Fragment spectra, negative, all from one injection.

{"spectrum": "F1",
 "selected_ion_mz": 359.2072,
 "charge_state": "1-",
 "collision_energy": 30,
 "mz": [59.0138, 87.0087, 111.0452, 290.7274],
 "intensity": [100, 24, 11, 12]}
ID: Ion formula C18H31O7-; adduct and structure open. RT = 164 s.
Peak formulas, by exact mass: 59.0138: C2H3O2- | 87.0087: C3H3O3- | 111.0452: C6H7O2-

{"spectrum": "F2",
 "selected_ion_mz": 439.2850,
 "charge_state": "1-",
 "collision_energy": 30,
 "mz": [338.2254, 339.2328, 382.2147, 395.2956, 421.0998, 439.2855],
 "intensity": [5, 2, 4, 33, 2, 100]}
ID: Likely formula C28H40O4 ([M-H]-, ion C28H39O4-). RT = 164 s.
Peak formulas, by exact mass: 338.2254: C23H30O2-• | 339.2328: C23H31O2- (C5H8O2 lost) | 382.2147: C24H30O4-• | 395.2956: C27H39O2- (CO2 lost) | 439.2855: precursor

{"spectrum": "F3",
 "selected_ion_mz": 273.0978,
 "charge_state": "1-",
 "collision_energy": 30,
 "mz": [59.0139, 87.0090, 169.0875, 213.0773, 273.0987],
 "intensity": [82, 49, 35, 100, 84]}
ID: Ion formula C12H17O7-; adduct and structure open. RT = 165 s.
Peak formulas, by exact mass: 59.0139: C2H3O2- | 87.0090: C3H3O3- (C9H14O4 lost) | 169.0875: C9H13O3- (C3H4O4 lost) | 213.0773: C10H13O5- (C2H4O2 lost) | 273.0987: precursor

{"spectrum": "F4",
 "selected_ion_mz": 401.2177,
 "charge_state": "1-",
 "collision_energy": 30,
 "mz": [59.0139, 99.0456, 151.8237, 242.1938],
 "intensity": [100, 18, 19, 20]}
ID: Ion formula C20H33O8-; adduct and structure open. RT = 165 s.
Peak formulas, by exact mass: 59.0139: C2H3O2- | 99.0456: C5H7O2-

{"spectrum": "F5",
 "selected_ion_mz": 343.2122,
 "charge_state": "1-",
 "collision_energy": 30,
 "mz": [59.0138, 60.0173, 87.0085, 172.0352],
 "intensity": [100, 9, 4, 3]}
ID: Ion formula C18H31O6-; adduct and structure open. RT = 165 s.
Peak formulas, by exact mass: 59.0138: C2H3O2- | 87.0085: C3H3O3-

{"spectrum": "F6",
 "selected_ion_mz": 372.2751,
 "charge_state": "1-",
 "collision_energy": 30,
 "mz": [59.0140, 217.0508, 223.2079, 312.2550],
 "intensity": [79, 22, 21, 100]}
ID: Ion formula C20H38NO5-; adduct and structure open. RT = 165 s.
Peak formulas, by exact mass: 59.0140: C2H3O2- | 312.2550: C18H34NO3- (C2H4O2 lost)

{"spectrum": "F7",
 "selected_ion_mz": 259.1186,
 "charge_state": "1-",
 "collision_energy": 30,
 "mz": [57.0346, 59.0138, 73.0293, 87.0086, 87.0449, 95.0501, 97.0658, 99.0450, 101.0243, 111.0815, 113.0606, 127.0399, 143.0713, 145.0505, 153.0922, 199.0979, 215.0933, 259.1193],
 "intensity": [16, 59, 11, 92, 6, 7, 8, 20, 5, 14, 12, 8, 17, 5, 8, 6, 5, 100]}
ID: Ion formula C12H19O6-; adduct and structure open. RT = 166 s.
Peak formulas, by exact mass: 57.0346: C3H5O- | 59.0138: C2H3O2- | 73.0293: C3H5O2- (C9H14O4 lost) | 87.0086: C3H3O3- (C9H16O3 lost) | 87.0449: C4H7O2- (C8H12O4 lost) | 95.0501: C6H7O- (C6H12O5 lost) | 97.0658: C6H9O- (C6H10O5 lost) | 99.0450: C5H7O2- (C7H12O4 lost) | 101.0243: C4H5O3- (C8H14O3 lost) | 111.0815: C7H11O- (C5H8O5 lost) | 113.0606: C6H9O2- (C6H10O4 lost) | 127.0399: C6H7O3- (C6H12O3 lost) | 143.0713: C7H11O3- (C5H8O3 lost) | 145.0505: C6H9O4- (C6H10O2 lost) | 153.0922: C9H13O2- (C3H6O4 lost) | 199.0979: C10H15O4- (C2H4O2 lost) | 215.0933: C10H15O5- (C2H4O lost) | 259.1193: precursor

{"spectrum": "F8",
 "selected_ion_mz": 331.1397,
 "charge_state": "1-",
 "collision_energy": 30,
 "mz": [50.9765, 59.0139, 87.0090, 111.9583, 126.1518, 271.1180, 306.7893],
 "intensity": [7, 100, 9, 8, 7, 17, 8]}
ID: Ion formula C15H23O8-; adduct and structure open. RT = 166 s.
Peak formulas, by exact mass: 59.0139: C2H3O2- | 87.0090: C3H3O3- | 271.1180: C13H19O6- (C2H4O2 lost)

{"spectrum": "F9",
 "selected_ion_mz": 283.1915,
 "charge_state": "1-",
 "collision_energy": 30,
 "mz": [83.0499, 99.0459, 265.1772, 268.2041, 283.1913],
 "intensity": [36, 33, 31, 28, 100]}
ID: Ion formula C16H27O4-; adduct and structure open. RT = 167 s.
Peak formulas, by exact mass: 83.0499: C5H7O- | 99.0459: C5H7O2- (C11H20O2 lost) | 283.1913: precursor
Possible structures for C16H28O4 [M-H]- (probability): 12-(3-acetyloxiran-2-yl)dodecanoic acid, CC(=O)C1OC1CCCCCCCCCCCC(=O)O (9%) | 3-(2,2-dihydroxycyclododecyl)-2-methylprop-2-enoic acid, CC(=CC1CCCCCCCCCCC1(O)O)C(=O)O (4%) | none of these (87%)

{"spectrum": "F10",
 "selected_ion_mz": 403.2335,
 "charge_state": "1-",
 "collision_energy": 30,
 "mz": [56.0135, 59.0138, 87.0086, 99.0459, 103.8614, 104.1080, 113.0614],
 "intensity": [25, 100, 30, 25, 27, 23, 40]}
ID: Ion formula C20H35O8-; adduct and structure open. RT = 167 s.
Peak formulas, by exact mass: 59.0138: C2H3O2- | 87.0086: C3H3O3- | 99.0459: C5H7O2- | 113.0614: C6H9O2-

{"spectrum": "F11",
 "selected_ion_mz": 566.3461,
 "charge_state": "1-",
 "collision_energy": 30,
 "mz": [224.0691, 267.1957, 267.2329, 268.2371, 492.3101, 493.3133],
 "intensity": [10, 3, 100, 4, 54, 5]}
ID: Ion formula C27H53NO9P-; adduct and structure open. Class: Glycerophospholipids. RT = 167 s.
Peak formulas, by exact mass: 224.0691: C7H15NO5P- | 267.2329: C17H31O2- | 492.3101: C24H47NO7P- (C3H6O2 lost)

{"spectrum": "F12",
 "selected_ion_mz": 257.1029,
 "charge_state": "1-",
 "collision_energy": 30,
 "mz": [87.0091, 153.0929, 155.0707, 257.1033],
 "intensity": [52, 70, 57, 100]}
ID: Ion formula C12H17O6-; adduct and structure open. RT = 168 s.
Peak formulas, by exact mass: 87.0091: C3H3O3- (C9H14O3 lost) | 153.0929: C9H13O2- (C3H4O4 lost) | 155.0707: C8H11O3- (C4H6O3 lost) | 257.1033: precursor

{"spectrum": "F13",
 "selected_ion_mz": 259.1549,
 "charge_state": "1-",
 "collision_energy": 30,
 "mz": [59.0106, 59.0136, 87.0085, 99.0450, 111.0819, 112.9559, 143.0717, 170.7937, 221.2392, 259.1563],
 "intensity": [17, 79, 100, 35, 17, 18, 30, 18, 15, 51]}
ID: Ion formula C13H23O5-; adduct and structure open. RT = 168 s.
Peak formulas, by exact mass: 59.0136: C2H3O2- | 87.0085: C3H3O3- (C10H20O2 lost) | 99.0450: C5H7O2- (C8H16O3 lost) | 111.0819: C7H11O- (C6H12O4 lost) | 143.0717: C7H11O3- (C6H12O2 lost) | 259.1563: precursor

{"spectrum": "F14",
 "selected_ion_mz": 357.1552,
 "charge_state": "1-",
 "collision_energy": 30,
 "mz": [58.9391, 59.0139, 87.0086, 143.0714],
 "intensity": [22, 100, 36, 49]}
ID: Ion formula C17H25O8-; adduct and structure open. RT = 168 s.
Peak formulas, by exact mass: 59.0139: C2H3O2- | 87.0086: C3H3O3- | 143.0714: C7H11O3-

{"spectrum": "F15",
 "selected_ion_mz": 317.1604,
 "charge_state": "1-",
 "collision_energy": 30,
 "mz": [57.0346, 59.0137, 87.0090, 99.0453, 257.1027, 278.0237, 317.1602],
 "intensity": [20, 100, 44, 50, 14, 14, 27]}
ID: Ion formula C15H25O7-; adduct and structure open. RT = 169 s.
Peak formulas, by exact mass: 57.0346: C3H5O- | 59.0137: C2H3O2- | 87.0090: C3H3O3- | 99.0453: C5H7O2- | 257.1027: C12H17O6- (C3H8O lost) | 317.1602: precursor

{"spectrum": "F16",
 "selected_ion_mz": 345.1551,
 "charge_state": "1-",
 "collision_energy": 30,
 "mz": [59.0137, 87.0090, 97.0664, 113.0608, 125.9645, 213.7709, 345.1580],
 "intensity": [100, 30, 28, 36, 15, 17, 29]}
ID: Ion formula C16H25O8-; adduct and structure open. RT = 169 s.
Peak formulas, by exact mass: 59.0137: C2H3O2- | 87.0090: C3H3O3- | 97.0664: C6H9O- | 113.0608: C6H9O2- | 345.1580: precursor

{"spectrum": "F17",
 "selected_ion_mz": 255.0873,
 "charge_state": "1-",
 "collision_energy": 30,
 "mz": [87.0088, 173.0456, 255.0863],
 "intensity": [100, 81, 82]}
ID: Ion formula C12H15O6-; adduct and structure open. RT = 169 s.
Peak formulas, by exact mass: 87.0088: C3H3O3- (C9H12O3 lost) | 173.0456: C7H9O5- (C5H6O lost) | 255.0863: precursor

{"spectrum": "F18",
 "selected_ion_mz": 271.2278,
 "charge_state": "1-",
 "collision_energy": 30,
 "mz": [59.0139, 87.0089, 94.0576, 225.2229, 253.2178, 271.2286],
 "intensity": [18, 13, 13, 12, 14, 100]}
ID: Ion formula C16H31O3-; adduct and structure open. RT = 169 s.
Peak formulas, by exact mass: 59.0139: C2H3O2- | 87.0089: C3H3O3- (C13H28 lost) | 225.2229: C15H29O- (CH2O2 lost) | 253.2178: C16H29O2- (H2O lost) | 271.2286: precursor

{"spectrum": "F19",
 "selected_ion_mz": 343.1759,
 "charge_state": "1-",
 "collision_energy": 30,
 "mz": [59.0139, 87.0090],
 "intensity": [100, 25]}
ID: Ion formula C17H27O7-; adduct and structure open. RT = 169 s.
Peak formulas, by exact mass: 59.0139: C2H3O2- | 87.0090: C3H3O3-

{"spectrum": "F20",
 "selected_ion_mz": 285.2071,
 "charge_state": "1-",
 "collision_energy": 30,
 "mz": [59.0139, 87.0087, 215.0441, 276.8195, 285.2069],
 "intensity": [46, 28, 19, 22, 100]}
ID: Ion formula C16H29O4-; adduct and structure open. RT = 169 s.
Peak formulas, by exact mass: 59.0139: C2H3O2- | 87.0087: C3H3O3- (C13H26O lost) | 285.2069: precursor

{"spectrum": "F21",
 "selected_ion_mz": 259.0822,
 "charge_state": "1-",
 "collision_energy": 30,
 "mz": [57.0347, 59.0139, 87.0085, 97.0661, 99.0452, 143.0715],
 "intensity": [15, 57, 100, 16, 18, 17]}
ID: Ion formula C11H15O7-; adduct and structure open. RT = 170 s.
Peak formulas, by exact mass: 57.0347: C3H5O- | 59.0139: C2H3O2- | 87.0085: C3H3O3- (C8H12O4 lost) | 97.0661: C6H9O- (C5H6O6 lost) | 99.0452: C5H7O2- (C6H8O5 lost) | 143.0715: C7H11O3- (C4H4O4 lost)

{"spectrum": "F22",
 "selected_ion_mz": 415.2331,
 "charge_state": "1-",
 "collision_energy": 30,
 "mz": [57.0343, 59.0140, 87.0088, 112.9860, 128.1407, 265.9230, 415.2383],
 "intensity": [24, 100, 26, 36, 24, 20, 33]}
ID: Ion formula C21H35O8-; adduct and structure open. RT = 170 s.
Peak formulas, by exact mass: 57.0343: C3H5O- | 59.0140: C2H3O2- | 87.0088: C3H3O3- | 415.2383: precursor

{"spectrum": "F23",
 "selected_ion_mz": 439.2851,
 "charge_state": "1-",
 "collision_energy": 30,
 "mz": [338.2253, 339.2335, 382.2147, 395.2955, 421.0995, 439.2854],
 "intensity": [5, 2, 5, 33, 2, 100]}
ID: Likely formula C28H40O4 ([M-H]-, ion C28H39O4-). RT = 170 s.
Peak formulas, by exact mass: 338.2253: C23H30O2-• | 339.2335: C23H31O2- (C5H8O2 lost) | 382.2147: C24H30O4-• | 395.2955: C27H39O2- (CO2 lost) | 439.2854: precursor

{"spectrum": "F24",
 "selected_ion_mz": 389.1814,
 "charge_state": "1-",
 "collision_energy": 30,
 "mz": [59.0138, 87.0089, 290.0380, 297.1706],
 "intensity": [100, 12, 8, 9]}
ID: Ion formula C18H29O9-; adduct and structure open. RT = 171 s.
Peak formulas, by exact mass: 59.0138: C2H3O2- | 87.0089: C3H3O3- | 297.1706: C16H25O5- (C2H4O4 lost)

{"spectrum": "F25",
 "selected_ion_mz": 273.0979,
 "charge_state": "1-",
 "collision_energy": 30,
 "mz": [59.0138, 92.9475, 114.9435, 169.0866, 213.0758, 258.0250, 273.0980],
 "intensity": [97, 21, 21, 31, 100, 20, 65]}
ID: Ion formula C12H17O7-; adduct and structure open. RT = 171 s.
Peak formulas, by exact mass: 59.0138: C2H3O2- | 169.0866: C9H13O3- (C3H4O4 lost) | 213.0758: C10H13O5- (C2H4O2 lost) | 273.0980: precursor

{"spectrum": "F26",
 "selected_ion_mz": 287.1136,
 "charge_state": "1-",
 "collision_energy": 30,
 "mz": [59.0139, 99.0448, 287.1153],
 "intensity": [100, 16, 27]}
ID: Ion formula C13H19O7-; adduct and structure open. RT = 171 s.
Peak formulas, by exact mass: 59.0139: C2H3O2- | 99.0448: C5H7O2- (C8H12O5 lost) | 287.1153: precursor

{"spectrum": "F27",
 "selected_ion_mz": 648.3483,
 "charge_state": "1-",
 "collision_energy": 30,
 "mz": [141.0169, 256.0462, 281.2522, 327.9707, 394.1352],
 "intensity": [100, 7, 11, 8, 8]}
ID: No confident match or formula. RT = 171 s

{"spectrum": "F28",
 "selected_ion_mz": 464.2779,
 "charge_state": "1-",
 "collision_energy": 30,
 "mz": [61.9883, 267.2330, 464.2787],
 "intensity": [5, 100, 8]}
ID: [M-H]- of LPE 17:1, C22H44NO7P (rule-based lipid annotation). RT = 172 s.
Peak formulas, by exact mass: 267.2330: C17H31O2- (C5H12NO5P lost) | 464.2787: precursor

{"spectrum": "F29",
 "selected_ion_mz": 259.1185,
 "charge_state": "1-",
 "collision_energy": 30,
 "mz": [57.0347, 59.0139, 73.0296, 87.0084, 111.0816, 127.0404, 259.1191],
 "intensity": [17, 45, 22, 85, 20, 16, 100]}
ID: Ion formula C12H19O6-; adduct and structure open. RT = 172 s.
Peak formulas, by exact mass: 57.0347: C3H5O- | 59.0139: C2H3O2- | 73.0296: C3H5O2- (C9H14O4 lost) | 87.0084: C3H3O3- (C9H16O3 lost) | 111.0816: C7H11O- (C5H8O5 lost) | 127.0404: C6H7O3- (C6H12O3 lost) | 259.1191: precursor

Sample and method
Sample origin: Caenorhabditis elegans
Instrument: Thermo Orbitrap ID-X Tribrid
Preparation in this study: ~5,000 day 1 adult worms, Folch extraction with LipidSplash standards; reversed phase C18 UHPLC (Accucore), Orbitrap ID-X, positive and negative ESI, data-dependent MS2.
Material: whole worms (day 1 adults)
Time: day 1 adult
Method: negative mode lipidomics, C18
Medium: NGM plates with OP50, 51 mM NaCl
Genotype: osm-8(dr170) mutant
Data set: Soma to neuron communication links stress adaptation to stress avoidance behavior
